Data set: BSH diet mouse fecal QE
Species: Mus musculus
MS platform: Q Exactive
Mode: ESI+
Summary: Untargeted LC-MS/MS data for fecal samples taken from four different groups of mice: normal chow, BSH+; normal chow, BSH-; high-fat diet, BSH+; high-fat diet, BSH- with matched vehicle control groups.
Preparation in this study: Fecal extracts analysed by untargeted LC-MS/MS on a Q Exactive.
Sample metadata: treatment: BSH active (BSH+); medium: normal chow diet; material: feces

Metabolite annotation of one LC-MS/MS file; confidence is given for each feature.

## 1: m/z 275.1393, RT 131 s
84.0810 356 C5H10N+ (loss of C10H9NO3)
101.0597 273 C5H9O2+ (loss of C10H10N2O)
102.0630 87
105.0701 84 C8H9+ (loss of C7H10N2O3)
112.0759 886 C6H10NO+ (loss of C9H9NO2)
116.0709 98 C5H10NO2+ (loss of C10H9NO)
130.0864 760 C6H12NO2+ (loss of C9H7NO)
140.0707 999 C7H10NO2+ (loss of C8H9NO)
146.0602 189 C9H8NO+ (loss of C6H11NO2)
157.1417 107
188.0711 408 C11H10NO2+ (loss of C4H9NO)
202.0863 116 C12H12NO2+ (loss of C3H7NO)
229.1335 157 C14H17N2O+ (loss of CH2O2)
239.1834 241
257.0990 90
257.1291 579 C15H17N2O2+ (loss of H2O)
257.1937 113
275.1397 477 C15H19N2O3+ (precursor)
Assignment: Ion C15H19N2O3+, likely [M+H]+ of C15H18N2O3; structure open. Confidence 0.91.
Chance of each structure for C15H18N2O3 [M+H]+: O=C(O)CCCCNCC(=O)c1c[nH]c2ccccc12 (in silico) 10% | not listed 90%

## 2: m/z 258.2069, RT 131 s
81.0702 11
86.0967 12
95.0858 15 C7H11+ (loss of C7H17NO3)
105.0701 135 C8H9+ (loss of C6H19NO3)
108.0114 8
119.0857 8
126.0221 202
149.9944 6
186.0907 6
212.1286 7
214.0870 8
222.1856 58 C14H24NO+ (loss of 2 H2O)
223.0967 11
240.1275 7
240.1731 12
240.1960 306 C14H26NO2+ (loss of H2O)
258.2068 999 C14H28NO3+ (precursor)
Assignment: Composition C14H28NO3+; not identified further. Confidence 0.95.
Chance of each structure for C14H27NO3 [M+H]+: CC1NC(CCCCCCCC(=O)O)CCC1O 21% | not listed 79%

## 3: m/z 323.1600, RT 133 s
79.0548 104 C6H7+
81.0706 79 C6H9+
86.0971 177 C5H12N+
97.0651 99 C6H9O+
101.0602 100 C5H9O2+
107.0860 82 C8H11+
120.0809 81 C8H10N+
122.0601 135 C7H8NO+
124.0759 999 C7H10NO+ (loss of C9H13NO4)
137.0462 75
138.0915 350 C8H12NO+ (loss of C8H11NO4)
146.0607 170 C9H8NO+ (loss of C7H15NO4)
150.0553 121 C8H8NO2+ (loss of C8H15NO3)
164.0711 117 C9H10NO2+ (loss of C7H13NO3)
192.0655 354 C10H10NO3+ (loss of C6H13NO2)
205.1366 75
210.0766 171 C10H12NO4+ (loss of C6H11NO)
223.1497 76
Assignment: Ion C16H23N2O5+, likely [M+H]+ of C16H22N2O5; structure open. Confidence 0.70.

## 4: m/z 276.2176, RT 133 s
81.0702 96 C6H9+ (loss of C8H21NO4)
95.0857 23 C7H11+ (loss of C7H19NO4)
100.0758 59 C5H10NO+ (loss of C9H20O3)
101.0599 96 C5H9O2+ (loss of C9H21NO2)
118.0864 53 C5H12NO2+ (loss of C9H18O2)
123.1170 43 C9H15+ (loss of C5H15NO4)
138.0915 27 C8H12NO+ (loss of C6H18O3)
140.1436 20 C9H18N+ (loss of C5H12O4)
141.1276 79 C9H17O+ (loss of C5H13NO3)
156.1022 22
158.1542 52 C9H20NO+ (loss of C5H10O3)
174.1127 117 C8H16NO3+ (loss of C6H14O)
223.0973 25
228.1963 19
230.1759 23 C12H24NO3+ (loss of C2H6O)
240.1962 66 C14H26NO2+ (loss of 2 H2O)
258.2068 492 C14H28NO3+ (loss of H2O)
276.2175 999 C14H30NO4+ (precursor)
Assignment: Ion C14H30NO4+, likely [M+H]+ of C14H29NO4; structure open. Confidence 0.83.

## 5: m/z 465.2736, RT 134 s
84.0810 30
86.0967 515 C5H12N+
120.0809 999 C8H10N+
136.0759 210 C8H10NO+
166.0861 23
185.1652 481 C10H21N2O+
207.1132 153 C11H15N2O2+
213.1602 335 C11H21N2O2+
231.1704 64 C11H23N2O3+
233.1653 44 C14H21N2O+
235.1082 209 C12H15N2O3+
253.1185 426 C12H17N2O4+
261.1605 26
295.1667 22
315.2069 43 C19H27N2O2+ (loss of C4H10N2O4)
334.1766 27
360.2306 20
465.2752 68 C23H37N4O6+ (precursor)
Assignment: Ion C23H37N4O6+, likely [M+H]+ of C23H36N4O6; structure open. Confidence 0.96.
Chance of each structure for C23H36N4O6 [M+H]+: CC(C)CC(NC(=O)C(N)C(C)C)C(=O)NC(Cc1ccccc1)C(=O)NC(CO)C(=O)O (in silico) 13% | CCC(C)C(NC(=O)C(N)C(C)C)C(=O)NC(Cc1ccccc1)C(=O)NC(CO)C(=O)O (in silico) 5% | not listed 82%

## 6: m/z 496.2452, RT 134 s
86.0966 45 C5H12N+
110.0713 26 C5H8N3+
120.0806 24 C8H10N+
147.0440 39 C9H7O2+
149.0598 97 C9H9O2+
161.0601 45 C10H9O2+
175.0391 154 C10H7O3+
191.0337 31 C10H7O4+
232.0966 23 C13H14NO3+
283.0974 42 C17H15O4+
309.0750 28
325.1065 45
351.0875 68 C20H15O6+ (loss of C7H19N3)
382.1665 36 C22H24NO5+ (loss of C5H10N2O)
408.1447 383 C23H22NO6+ (loss of C4H12N2)
478.2359 26 C27H32N3O5+ (loss of H2O)
479.2206 35
496.2447 999 C27H34N3O6+ (precursor)
Assignment: Ion C27H34N3O6+, likely [M+H]+ of C27H33N3O6; structure open. Confidence 0.95.
Chance of each structure for C27H33N3O6 [M+H]+: COc1ccc2cc1Oc1cc(cc(OC)c1O)C=CC(=O)NCCCCNCCCNC(=O)C=C2 7% | COc1cc2ccc1Oc1cc(cc(OC)c1O)C=CC(=O)NCCCCNCCCNC(=O)C=C2 (in silico) 5% | COc1c2ccc(c1OC)Oc1cc(ccc1O)C=CC(=O)NCCCNCCCCNC(=O)C=C2 4% | not listed 84%

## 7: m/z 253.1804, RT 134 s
81.0702 329 C6H9+ (loss of C9H16O3)
93.0700 178 C7H9+ (loss of C8H16O3)
95.0857 821 C7H11+ (loss of C8H14O3)
107.0857 407 C8H11+ (loss of C7H14O3)
109.1013 568 C8H13+ (loss of C7H12O3)
119.0857 354 C9H11+ (loss of C6H14O3)
121.1014 147 C9H13+ (loss of C6H12O3)
123.1170 175 C9H15+ (loss of C6H10O3)
133.1016 185 C10H13+ (loss of C5H12O3)
135.1170 174 C10H15+ (loss of C5H10O3)
173.1327 213 C13H17+ (loss of C2H8O3)
175.1483 236 C13H19+ (loss of C2H6O3)
189.1634 171 C14H21+ (loss of CH2O2 + H2O)
191.1431 238 C13H19O+ (loss of C2H6O2)
199.1484 160 C15H19+ (loss of 3 H2O)
217.1590 291 C15H21O+ (loss of 2 H2O)
223.1696 601 C14H23O2+ (loss of CH2O)
235.1696 999 C15H23O2+ (loss of H2O)
Assignment: Ion C15H25O3+, likely [M+H]+ of C15H24O3; structure open. Confidence 0.87.

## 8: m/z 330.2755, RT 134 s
81.0702 23
86.0603 17
86.0966 634 C5H12N+
98.0966 354 C6H12N+
115.1231 84 C6H15N2+
116.1072 999 C6H14NO+
123.0796 31
124.0826 14
133.1337 830 C6H17N2O+ (loss of C11H19NO2)
170.1541 184 C10H20NO+ (loss of C7H16N2O2)
198.1493 80 C11H20NO2+ (loss of C6H16N2O)
199.1808 18
217.1914 28
228.2074 28
246.2184 43 C12H28N3O2+ (loss of C5H8O)
272.1861 81
312.2649 114 C17H34N3O2+ (loss of H2O)
330.2755 971 C17H36N3O3+ (precursor)
Assignment: Ion C17H36N3O3+, likely [M+H]+ of C17H35N3O3; structure open. Confidence 0.98.

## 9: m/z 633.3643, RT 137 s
86.0969 175 C5H12N+
120.0812 115 C8H10N+
136.0766 142 C8H10NO+
169.1339 999 C9H17N2O+
173.0925 82 C7H13N2O3+
193.0981 167 C10H13N2O2+
197.1288 760 C10H17N2O2+
215.1407 57
217.1559 162 C10H21N2O3+
243.1333 66
296.1973 293 C15H26N3O3+
318.1444 263 C16H20N3O4+
389.2213 90
413.2779 317
417.2160 165 C23H31NO6+•
488.2903 123
516.2091 62
516.2783 218
Assignment: Ion C31H49N6O8+, likely [M+H]+ of C31H48N6O8; structure open. Class: Polypeptides. Confidence 0.91.
Chance of each structure for C31H48N6O8 [M+H]+: CC(C)C(NC(=O)C(NC(=O)C(NC(=O)C1CCCN1C(=O)C(Cc1ccc(O)cc1)NC(=O)CN)C(C)C)C(C)C)C(=O)O (in silico) 20% | not listed 80%

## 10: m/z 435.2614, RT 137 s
84.0811 26
86.0966 422 C5H12N+
88.0398 23
120.0810 999 C8H10N+
153.0187 14
185.1651 612 C10H21N2O+
191.1187 16
211.7637 14
213.1601 338 C11H21N2O2+
217.1557 15
219.1136 34
223.1081 758 C11H15N2O3+
233.1650 62 C14H21N2O+
261.1615 36
306.2069 15
315.2078 33
336.1925 30
360.2298 19
Assignment: Ion C22H35N4O5+, likely [M+H]+ of C22H34N4O5; structure open. Confidence 0.96.

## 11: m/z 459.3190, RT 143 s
84.0810 22
86.0966 999 C5H12N+
132.1022 130 C6H14NO2+
169.1339 22
187.1444 139 C9H19N2O2+
197.1277 28
199.1807 602 C11H23N2O+
201.1384 51 C13H17N2+
215.1392 158 C10H19N2O3+
227.1758 297 C12H23N2O2+
233.1501 762 C10H21N2O4+
243.1354 27
257.1291 47
269.9006 19
310.2120 26
328.2238 150 C16H30N3O4+ (loss of C6H13NO2)
356.2212 23
441.3115 65
Assignment: Ion C22H43N4O6+, likely [M+H]+ of C22H42N4O6; structure open. Confidence 0.98.

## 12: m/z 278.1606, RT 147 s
107.0856 38
109.1013 33
125.0964 82 C8H13O+ (loss of C4H11NO5)
127.1119 90 C8H15O+ (loss of C4H9NO5)
133.1014 95 C10H13+ (loss of C2H11NO6)
135.0805 36
151.1120 75 C10H15O+ (loss of C2H9NO5)
153.0914 136 C9H13O2+ (loss of C3H11NO4)
161.0964 50 C11H13O+ (loss of CH11NO5)
169.1227 40 C10H17O2+ (loss of C2H7NO4)
171.1019 104 C9H15O3+ (loss of C3H9NO3)
179.1069 76 C11H15O2+ (loss of CH9NO4)
189.1124 64 C9H17O4+ (loss of C3H7NO2)
197.1175 999 C11H17O3+ (loss of CH7NO3)
207.1018 34
215.1283 769 C11H19O4+ (loss of CH5NO2)
225.1124 194 C12H17O4+ (loss of 2 H2O + NH3)
243.1236 65 C12H19O5+ (loss of H2O + NH3)
Assignment: Ion C12H24NO6+, likely [M+NH4]+ of C12H20O6; structure open. Confidence 0.96.
Chance of each structure for C12H20O6 [M+NH4]+: O=C(O)CCCCCCCC(=O)CC(O)C(=O)O (in silico) 14% | 8-[(2S,4S)-2,4-dihydroxy-3-oxooxolan-2-yl]octanoic acid, O=C(O)CCCCCCCC1(O)OCC(O)C1=O 9% | not listed 77%

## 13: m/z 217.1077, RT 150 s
80.9481 21
83.0495 147 C5H7O+ (loss of C5H10O4)
83.0855 26
85.0652 30
87.0441 18
89.0233 24
89.0600 73 C4H9O2+ (loss of C6H8O3)
95.0855 22
101.0600 132 C5H9O2+ (loss of C5H8O3)
111.0442 651 C6H7O2+ (loss of C4H10O3)
111.0806 18
113.0595 22
127.0754 24
129.0548 137 C6H9O3+ (loss of C4H8O2)
155.0705 999 C8H11O3+ (loss of C2H6O2)
173.0812 915 C8H13O4+ (loss of C2H4O)
199.0966 113 C10H15O4+ (loss of H2O)
217.1075 738 C10H17O5+ (precursor)
Assignment: Composition C10H17O5+; not identified further. Confidence 0.99.

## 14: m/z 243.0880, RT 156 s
172.0872 117 C10H10N3+ (loss of C2HNO2)
174.1032 6
179.1077 6
190.0983 6
198.0668 17 C11H8N3O+ (loss of CH3NO)
200.0794 23
200.0965 11
216.0771 105 C11H10N3O2+ (loss of HCN)
218.0924 10
243.0881 999 C12H11N4O2+ (precursor)
Assignment: [M+H]+ of lumichrome (C12H10N4O2); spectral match. Cc1cc2nc3[nH]c(=O)[nH]c(=O)c3nc2cc1C Regioisomers cannot be ruled out by MS2.

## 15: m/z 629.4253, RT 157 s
86.0966 999 C5H12N+
157.1339 702 C8H17N2O+
185.1291 385 C9H17N2O2+
187.1443 370 C9H19N2O2+
197.1288 200 C10H17N2O2+
215.1396 415 C10H19N2O3+
231.1707 128 C11H23N2O3+
253.1921 67 C14H25N2O2+
268.1660 117 C13H22N3O3+
298.2130 167 C15H28N3O3+
310.2127 168 C16H28N3O3+
328.2232 47 C16H30N3O4+
332.2194 74 C15H30N3O5+
381.2504 382 C19H33N4O4+
383.1548 179
399.2602 268 C19H35N4O5+
445.2990 47 C16H41N6O8+ (loss of C14H16)
494.3351 229 C25H44N5O5+ (loss of C5H13NO3)
Assignment: Ion C30H57N6O8+, likely [M+H]+ of C30H56N6O8; structure open. Confidence 0.98.

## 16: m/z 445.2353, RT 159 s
84.0812 12
86.0969 16
107.8625 10
112.9708 10
137.0598 355 C8H9O2+
156.0862 10
179.0705 135 C10H11O3+
232.0981 25
249.1600 48 C14H21N2O2+ (loss of C10H12O4)
250.1441 999 C14H20NO3+ (loss of C10H13NO3)
267.1707 705 C14H23N2O3+ (loss of C10H10O3)
283.0639 11
290.1011 17
320.1137 44 C16H18NO6+ (loss of C8H15N)
407.2342 13
445.2340 300 C24H33N2O6+ (precursor)
Assignment: Ion C24H33N2O6+, likely [M+H]+ of C24H32N2O6; structure open. Confidence 0.99.
Chance of each structure for C24H32N2O6 [M+H]+: JBIR-94, COc1cc(CCC(=O)NCCCCNC(=O)CCc2ccc(O)c(OC)c2)ccc1O 50% | COc1ccc(CCC(=O)NCCCCNC(=O)CCc2ccc(OC)c(O)c2)cc1O (in silico) 5% | not listed 45%

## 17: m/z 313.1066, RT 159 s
84.0811 15
107.0494 21
207.0812 21
211.0756 14
221.0967 99 C16H13O+ (loss of C2H4O4)
225.0914 230 C15H13O2+ (loss of C3H4O3)
237.1116 17
239.1065 23
243.9386 15
249.0917 146 C17H13O2+ (loss of CH2O2 + H2O)
253.0864 331 C16H13O3+ (loss of C2H4O2)
267.1022 388 C17H15O3+ (loss of CH2O2)
271.0977 38
277.0869 85 C18H13O3+ (loss of 2 H2O)
289.3633 17
295.0969 999 C18H15O4+ (loss of H2O)
311.0240 15
313.1080 149 C18H17O5+ (precursor)
Assignment: Composition C18H17O5+; not identified further. Confidence 1.00.

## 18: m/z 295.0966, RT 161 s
81.0701 19 C6H9+
107.0495 16
147.1168 19
197.1286 29
207.0802 16
219.0779 14
221.0963 129 C16H13O+ (loss of C2H2O3)
224.0813 14
225.0914 52 C15H13O2+ (loss of C3H2O2)
249.0656 17
249.0911 247 C17H13O2+ (loss of CH2O2)
249.1157 20
253.0862 20 C16H13O3+ (loss of C2H2O)
267.1022 470 C17H15O3+ (loss of CO)
277.0863 66 C18H13O3+ (loss of H2O)
277.1446 15
277.2139 17
295.0968 999 C18H15O4+ (precursor)
Assignment: Composition C18H15O4+; not identified further. Confidence 1.00.

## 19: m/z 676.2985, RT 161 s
86.0964 24
105.8819 23
120.0810 999 C8H10N+
162.0920 23
166.0869 82 C9H12NO2+
181.9488 23
186.0919 68 C12H12NO+
207.1130 460 C11H15N2O2+
235.1084 192 C12H15N2O3+
249.1240 251 C13H17N2O3+
277.1183 276 C14H17N2O4+
313.1541 87
328.1313 22
346.1402 147 C17H20N3O5+
364.1510 98 C17H22N3O6+
465.2121 48 C24H33O9+
483.2258 35
493.2092 39
Assignment: Ion C35H42N5O9+, likely [M+H]+ of C35H41N5O9; structure open. Confidence 0.98.
Chance of each structure for C35H41N5O9 [M+H]+: NC(Cc1ccccc1)C(=O)NC(CCC(=O)O)C(=O)NC(CO)C(=O)NC(Cc1ccccc1)C(=O)NC(Cc1ccccc1)C(=O)O (in silico) 19% | NC(CO)C(=O)NC(Cc1ccccc1)C(=O)NC(CCC(=O)O)C(=O)NC(Cc1ccccc1)C(=O)NC(Cc1ccccc1)C(=O)O (in silico) 3% | not listed 78%

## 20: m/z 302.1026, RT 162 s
107.0493 529 C7H7O+ (loss of C9H9NO4)
108.0444 37
121.0650 17
136.0395 999 C7H6NO2+ (loss of C9H10O3)
154.0500 356 C7H8NO3+ (loss of C9H8O2)
178.0500 38
248.0741 16
267.1586 11
284.0914 25
284.1870 13
302.1057 14 C16H16NO5+ (precursor)
Assignment: Ion C16H16NO5+, likely [M+H]+ of C16H15NO5; structure open. Confidence 0.99.
